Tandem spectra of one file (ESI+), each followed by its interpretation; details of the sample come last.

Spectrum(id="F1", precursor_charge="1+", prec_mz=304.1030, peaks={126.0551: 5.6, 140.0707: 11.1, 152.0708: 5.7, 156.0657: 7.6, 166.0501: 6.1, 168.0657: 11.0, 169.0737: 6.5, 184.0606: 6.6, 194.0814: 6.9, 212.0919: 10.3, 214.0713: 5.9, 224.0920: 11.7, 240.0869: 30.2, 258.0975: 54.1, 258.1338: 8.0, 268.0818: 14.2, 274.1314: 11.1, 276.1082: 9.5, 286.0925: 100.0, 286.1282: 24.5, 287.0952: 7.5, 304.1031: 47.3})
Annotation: Likely formula C12H17NO8 ([M+H]+, ion C12H18NO8+). tR 0.6 min.
Annotated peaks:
140.0707: C7H10NO2+
152.0708: C8H10NO2+
156.0657: C7H10NO3+
166.0501: C8H8NO3+
168.0657: C8H10NO3+
184.0606: C8H10NO4+
194.0814: C10H12NO3+
212.0919: C10H14NO4+ loss of C2H4O4
214.0713: C9H12NO5+ loss of C3H6O3
224.0920: C11H14NO4+ loss of CH4O4
240.0869: C11H14NO5+ loss of CH2O2 + H2O
258.0975: C11H16NO6+ loss of CH2O2
268.0818: C12H14NO6+ loss of 2 H2O
276.1082: C11H18NO7+ loss of CO
286.0925: C12H16NO7+ loss of H2O
304.1031: C12H18NO8+ (precursor)

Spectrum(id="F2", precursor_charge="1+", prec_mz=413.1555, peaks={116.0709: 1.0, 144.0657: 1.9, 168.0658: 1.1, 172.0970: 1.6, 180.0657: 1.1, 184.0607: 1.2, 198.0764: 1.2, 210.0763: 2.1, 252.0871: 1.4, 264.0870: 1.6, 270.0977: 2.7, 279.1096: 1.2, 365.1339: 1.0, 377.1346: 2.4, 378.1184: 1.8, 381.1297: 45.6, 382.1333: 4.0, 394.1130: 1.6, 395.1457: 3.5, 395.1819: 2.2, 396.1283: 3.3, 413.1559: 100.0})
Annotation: Tentative composition C18H25N2O9+. tR 0.6 min.
Annotated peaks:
144.0657: C6H10NO3+
210.0763: C10H12NO4+
270.0977: C12H16NO6+
377.1346: C18H21N2O7+ loss of 2 H2O
378.1184: C18H20NO8+ loss of H2O + NH3
381.1297: C17H21N2O8+ loss of CH4O
395.1457: C18H23N2O8+ loss of H2O
396.1283: C18H22NO9+ loss of NH3
413.1559: C18H25N2O9+ (precursor)

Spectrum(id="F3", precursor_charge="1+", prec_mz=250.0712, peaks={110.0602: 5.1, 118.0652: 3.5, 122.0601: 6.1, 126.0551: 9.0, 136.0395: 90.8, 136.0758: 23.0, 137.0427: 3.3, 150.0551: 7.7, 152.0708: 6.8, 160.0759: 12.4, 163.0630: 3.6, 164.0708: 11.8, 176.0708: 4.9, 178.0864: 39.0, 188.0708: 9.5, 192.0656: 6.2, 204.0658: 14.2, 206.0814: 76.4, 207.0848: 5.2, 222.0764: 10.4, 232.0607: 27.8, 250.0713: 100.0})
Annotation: Composition C12H12NO5+; not identified further. tR 0.6 min.
Annotated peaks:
110.0602: C6H8NO+
122.0601: C7H8NO+
136.0395: C7H6NO2+
136.0758: C8H10NO+
150.0551: C8H8NO2+
152.0708: C8H10NO2+ loss of C4H2O3
160.0759: C10H10NO+ loss of C2H2O4
164.0708: C9H10NO2+ loss of C3H2O3
176.0708: C10H10NO2+ loss of C2H2O3
178.0864: C10H12NO2+ loss of C2O3
188.0708: C11H10NO2+ loss of CH2O3
192.0656: C10H10NO3+ loss of C2H2O2
204.0658: C11H10NO3+ loss of CH2O2
206.0814: C11H12NO3+ loss of CO2
222.0764: C11H12NO4+ loss of CO
232.0607: C12H10NO4+ loss of H2O
250.0713: C12H12NO5+ (precursor)

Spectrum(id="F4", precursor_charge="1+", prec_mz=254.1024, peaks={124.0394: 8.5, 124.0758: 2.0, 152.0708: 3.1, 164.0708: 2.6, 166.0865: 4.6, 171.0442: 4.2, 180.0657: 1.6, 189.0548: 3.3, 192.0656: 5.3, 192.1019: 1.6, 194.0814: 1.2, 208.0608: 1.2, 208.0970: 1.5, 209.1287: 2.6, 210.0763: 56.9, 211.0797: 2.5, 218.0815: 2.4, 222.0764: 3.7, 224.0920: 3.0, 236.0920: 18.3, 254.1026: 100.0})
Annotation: Composition C12H16NO5+; not identified further. tR 0.6 min.
Annotated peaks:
124.0394: C6H6NO2+
152.0708: C8H10NO2+
164.0708: C9H10NO2+ loss of C3H6O3
166.0865: C9H12NO2+ loss of C3H4O3
171.0442: C11H7O2+ loss of CH9NO3
189.0548: C11H9O3+ loss of CH7NO2
192.0656: C10H10NO3+ loss of C2H6O2
210.0763: C10H12NO4+ loss of C2H4O
218.0815: C12H12NO3+ loss of 2 H2O
222.0764: C11H12NO4+ loss of CH4O
224.0920: C11H14NO4+ loss of CH2O
236.0920: C12H14NO4+ loss of H2O
254.1026: C12H16NO5+ (precursor)

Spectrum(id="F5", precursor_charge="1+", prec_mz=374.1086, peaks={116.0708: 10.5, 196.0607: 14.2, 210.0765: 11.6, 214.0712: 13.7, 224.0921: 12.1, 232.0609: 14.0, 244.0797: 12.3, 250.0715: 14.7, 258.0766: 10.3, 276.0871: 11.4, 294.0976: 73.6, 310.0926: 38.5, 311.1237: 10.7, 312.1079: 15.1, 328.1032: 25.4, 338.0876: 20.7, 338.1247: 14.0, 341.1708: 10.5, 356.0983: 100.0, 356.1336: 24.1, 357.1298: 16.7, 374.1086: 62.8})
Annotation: Tentative composition C15H20NO10+. tR 0.7 min.
Annotated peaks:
116.0708: C5H10NO2+
196.0607: C9H10NO4+
210.0765: C10H12NO4+
214.0712: C9H12NO5+
224.0921: C11H14NO4+
232.0609: C12H10NO4+
250.0715: C12H12NO5+
258.0766: C14H12NO4+
276.0871: C14H14NO5+ loss of CH6O5
294.0976: C14H16NO6+ loss of CH4O4
310.0926: C14H16NO7+ loss of CH2O2 + H2O
312.1079: C14H18NO7+ loss of CH2O3
328.1032: C14H18NO8+ loss of CH2O2
338.0876: C15H16NO8+ loss of 2 H2O
356.0983: C15H18NO9+ loss of H2O
374.1086: C15H20NO10+ (precursor)

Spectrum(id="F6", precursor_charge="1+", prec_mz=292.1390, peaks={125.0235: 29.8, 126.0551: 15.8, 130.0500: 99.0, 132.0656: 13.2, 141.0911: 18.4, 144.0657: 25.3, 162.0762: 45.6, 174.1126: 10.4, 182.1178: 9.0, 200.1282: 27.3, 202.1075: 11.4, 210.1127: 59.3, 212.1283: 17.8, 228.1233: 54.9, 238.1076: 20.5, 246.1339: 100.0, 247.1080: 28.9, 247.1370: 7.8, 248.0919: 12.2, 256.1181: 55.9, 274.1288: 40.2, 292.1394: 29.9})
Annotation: Likely formula C12H21NO7 ([M+H]+, ion C12H22NO7+). tR 0.7 min.
Annotated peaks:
125.0235: C6H5O3+
130.0500: C5H8NO3+
132.0656: C5H10NO3+
141.0911: C8H13O2+
144.0657: C6H10NO3+
162.0762: C6H12NO4+
174.1126: C8H16NO3+
182.1178: C10H16NO2+
200.1282: C10H18NO3+ loss of C2H4O4
202.1075: C9H16NO4+ loss of C3H6O3
210.1127: C11H16NO3+ loss of CH6O4
212.1283: C11H18NO3+ loss of CH4O4
228.1233: C11H18NO4+ loss of CH2O2 + H2O
238.1076: C12H16NO4+ loss of 3 H2O
246.1339: C11H20NO5+ loss of CH2O2
256.1181: C12H18NO5+ loss of 2 H2O
274.1288: C12H20NO6+ loss of H2O
292.1394: C12H22NO7+ (precursor)

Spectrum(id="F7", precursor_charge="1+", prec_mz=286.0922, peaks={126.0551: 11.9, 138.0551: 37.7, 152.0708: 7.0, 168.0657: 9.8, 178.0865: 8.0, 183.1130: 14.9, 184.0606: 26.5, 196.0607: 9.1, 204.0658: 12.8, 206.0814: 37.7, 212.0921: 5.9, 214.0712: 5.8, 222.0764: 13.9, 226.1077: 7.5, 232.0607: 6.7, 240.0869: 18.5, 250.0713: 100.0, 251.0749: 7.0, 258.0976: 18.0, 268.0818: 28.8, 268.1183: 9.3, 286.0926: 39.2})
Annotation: Composition C12H16NO7+; not identified further. tR 0.7 min.
Annotated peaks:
138.0551: C7H8NO2+
152.0708: C8H10NO2+
168.0657: C8H10NO3+
178.0865: C10H12NO2+
184.0606: C8H10NO4+
196.0607: C9H10NO4+ loss of C3H6O3
204.0658: C11H10NO3+ loss of CH6O4
206.0814: C11H12NO3+ loss of CH4O4
212.0921: C10H14NO4+ loss of C2H2O3
214.0712: C9H12NO5+ loss of C3H4O2
222.0764: C11H12NO4+ loss of CH2O2 + H2O
232.0607: C12H10NO4+ loss of 3 H2O
240.0869: C11H14NO5+ loss of CH2O2
250.0713: C12H12NO5+ loss of 2 H2O
258.0976: C11H16NO6+ loss of CO
268.0818: C12H14NO6+ loss of H2O
286.0926: C12H16NO7+ (precursor)

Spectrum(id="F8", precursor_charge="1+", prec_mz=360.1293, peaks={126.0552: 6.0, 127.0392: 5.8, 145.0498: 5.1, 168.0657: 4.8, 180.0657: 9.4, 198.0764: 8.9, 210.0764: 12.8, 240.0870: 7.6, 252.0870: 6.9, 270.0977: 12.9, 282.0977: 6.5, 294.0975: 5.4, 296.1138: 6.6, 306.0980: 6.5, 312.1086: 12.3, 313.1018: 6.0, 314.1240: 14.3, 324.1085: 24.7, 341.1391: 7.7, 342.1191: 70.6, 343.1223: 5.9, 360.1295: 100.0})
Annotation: Likely formula C15H21NO9 ([M+H]+, ion C15H22NO9+). tR 0.7 min.
Possible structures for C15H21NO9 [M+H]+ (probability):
O=C(O)C(Cc1ccc(O)c(O)c1)NCC1(O)OCC(O)C(O)C1O, p=19%
O=C(O)C(Cc1ccc(O)c(O)c1)NCC(=O)C(O)C(O)C(O)CO (in silico), p=3%
other, p=78%
Annotated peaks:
127.0392: C6H7O3+
145.0498: C6H9O4+
168.0657: C8H10NO3+
180.0657: C9H10NO3+
198.0764: C9H12NO4+
210.0764: C10H12NO4+
240.0870: C11H14NO5+
252.0870: C12H14NO5+
270.0977: C12H16NO6+ loss of C3H6O3
282.0977: C13H16NO6+ loss of C2H6O3
294.0975: C14H16NO6+ loss of CH6O3
296.1138: C14H18NO6+ loss of CH2O2 + H2O
306.0980: C15H16NO6+ loss of 3 H2O
312.1086: C14H18NO7+ loss of CH4O2
314.1240: C14H20NO7+ loss of CH2O2
324.1085: C15H18NO7+ loss of 2 H2O
342.1191: C15H20NO8+ loss of H2O
360.1295: C15H22NO9+ (precursor)

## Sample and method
Species: Herbiconiux sp. YR403
Mass spectrometer: Q Exactive
Extract: methanol-water (1:1)
Material: culture supernatant
Method: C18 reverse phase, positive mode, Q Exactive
Medium: R2A
Strain: Herbiconiux sp. YR403
Data set: Populus trees 153 microbial isolates
